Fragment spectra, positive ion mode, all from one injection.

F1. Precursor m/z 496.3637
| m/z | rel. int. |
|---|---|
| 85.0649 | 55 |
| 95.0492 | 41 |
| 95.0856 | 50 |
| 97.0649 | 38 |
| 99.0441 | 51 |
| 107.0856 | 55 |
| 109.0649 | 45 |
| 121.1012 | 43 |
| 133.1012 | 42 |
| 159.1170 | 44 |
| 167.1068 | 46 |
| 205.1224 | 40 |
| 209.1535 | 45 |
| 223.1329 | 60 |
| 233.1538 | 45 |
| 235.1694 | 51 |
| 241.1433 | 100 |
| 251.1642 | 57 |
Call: Ion formula probably C28H50NO6+. Estimated probability 0.84. tR 10.0 min.
Assigned peaks: 85.0649: C5H9O+; 95.0492: C6H7O+; 95.0856: C7H11+; 97.0649: C6H9O+; 99.0441: C5H7O2+; 107.0856: C8H11+; 109.0649: C7H9O+; 159.1170: C12H15+; 167.1068: C10H15O2+; 205.1224: C13H17O2+; 209.1535: C13H21O2+; 223.1329: C13H19O3+; 233.1538: C15H21O2+; 235.1694: C15H23O2+; 241.1433: C13H21O4+; 251.1642: C15H23O3+

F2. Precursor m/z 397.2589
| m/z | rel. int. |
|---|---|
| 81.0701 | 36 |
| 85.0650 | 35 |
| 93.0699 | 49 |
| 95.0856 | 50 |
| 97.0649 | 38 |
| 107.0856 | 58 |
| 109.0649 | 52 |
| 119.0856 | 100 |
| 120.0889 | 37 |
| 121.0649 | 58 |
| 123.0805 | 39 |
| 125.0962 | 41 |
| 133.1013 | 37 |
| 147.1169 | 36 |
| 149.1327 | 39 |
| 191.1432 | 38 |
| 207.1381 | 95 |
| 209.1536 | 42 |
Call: Composition C22H37O6+; not identified further. Estimated probability 0.93. tR 9.9 min.
Assigned peaks: 81.0701: C6H9+; 85.0650: C5H9O+; 93.0699: C7H9+; 95.0856: C7H11+; 97.0649: C6H9O+; 107.0856: C8H11+; 109.0649: C7H9O+; 119.0856: C9H11+; 121.0649: C8H9O+; 125.0962: C8H13O+; 147.1169: C11H15+; 149.1327: C11H17+; 191.1432: C13H19O+; 207.1381: C13H19O2+; 209.1536: C13H21O2+

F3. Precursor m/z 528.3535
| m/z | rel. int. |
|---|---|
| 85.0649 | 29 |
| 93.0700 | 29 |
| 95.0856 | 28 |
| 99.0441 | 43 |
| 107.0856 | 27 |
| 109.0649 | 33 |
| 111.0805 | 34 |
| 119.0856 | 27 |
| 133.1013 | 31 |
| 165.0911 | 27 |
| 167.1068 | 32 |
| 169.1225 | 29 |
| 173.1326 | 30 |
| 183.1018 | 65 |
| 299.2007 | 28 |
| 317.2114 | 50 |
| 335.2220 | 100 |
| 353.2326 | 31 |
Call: Ion C28H50NO8+, likely [M+NH4]+ of C28H46O8; structure open. Estimated probability 0.97. tR 9.8 min.
Assigned peaks: 85.0649: C5H9O+; 93.0700: C7H9+; 95.0856: C7H11+; 99.0441: C5H7O2+; 107.0856: C8H11+; 109.0649: C7H9O+; 111.0805: C7H11O+; 119.0856: C9H11+; 165.0911: C10H13O2+; 167.1068: C10H15O2+; 169.1225: C10H17O2+; 173.1326: C13H17+; 183.1018: C10H15O3+; 335.2220: C20H31O4+; 353.2326: C20H33O5+

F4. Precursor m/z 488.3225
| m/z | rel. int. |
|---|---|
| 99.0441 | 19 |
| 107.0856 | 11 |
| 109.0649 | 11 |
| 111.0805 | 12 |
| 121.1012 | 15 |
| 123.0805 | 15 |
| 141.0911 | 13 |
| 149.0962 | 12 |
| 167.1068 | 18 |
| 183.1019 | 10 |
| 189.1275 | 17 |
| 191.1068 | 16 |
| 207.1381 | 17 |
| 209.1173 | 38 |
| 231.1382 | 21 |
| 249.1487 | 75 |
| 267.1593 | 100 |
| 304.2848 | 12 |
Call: Ion C25H46NO8+, likely [M+NH4]+ of C25H42O8; structure open. Estimated probability 0.93. tR 9.5 min.
Assigned peaks: 99.0441: C5H7O2+; 107.0856: C8H11+; 109.0649: C7H9O+; 111.0805: C7H11O+; 141.0911: C8H13O2+; 167.1068: C10H15O2+; 183.1019: C10H15O3+; 189.1275: C13H17O+; 191.1068: C12H15O2+; 207.1381: C13H19O2+; 209.1173: C12H17O3+; 231.1382: C15H19O2+; 249.1487: C15H21O3+; 267.1593: C15H23O4+; 304.2848: C17H38NO3+

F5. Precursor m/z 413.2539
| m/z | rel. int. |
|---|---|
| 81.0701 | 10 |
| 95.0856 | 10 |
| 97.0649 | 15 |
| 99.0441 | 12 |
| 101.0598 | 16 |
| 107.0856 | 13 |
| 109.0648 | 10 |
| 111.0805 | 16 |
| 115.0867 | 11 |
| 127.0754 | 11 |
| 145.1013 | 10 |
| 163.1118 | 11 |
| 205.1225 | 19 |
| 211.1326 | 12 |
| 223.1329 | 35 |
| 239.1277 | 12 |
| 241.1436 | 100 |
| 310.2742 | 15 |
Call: Composition C22H37O7+; not identified further. Estimated probability 0.98. tR 9.5 min.
Assigned peaks: 81.0701: C6H9+; 95.0856: C7H11+; 97.0649: C6H9O+; 99.0441: C5H7O2+; 101.0598: C5H9O2+; 107.0856: C8H11+; 109.0648: C7H9O+; 111.0805: C7H11O+; 127.0754: C7H11O2+; 163.1118: C11H15O+; 205.1225: C13H17O2+; 211.1326: C12H19O3+; 223.1329: C13H19O3+; 239.1277: C13H19O4+; 241.1436: C13H21O4+

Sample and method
Source given for the study: environmental samples
Instrument: Q Exactive
Study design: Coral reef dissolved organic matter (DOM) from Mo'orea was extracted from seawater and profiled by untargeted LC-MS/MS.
Setting: coral reef, Mo'orea
Material: seawater DOM (PPL extract)
Method: Q Exactive LC-MS/MS, PPL extract
Project: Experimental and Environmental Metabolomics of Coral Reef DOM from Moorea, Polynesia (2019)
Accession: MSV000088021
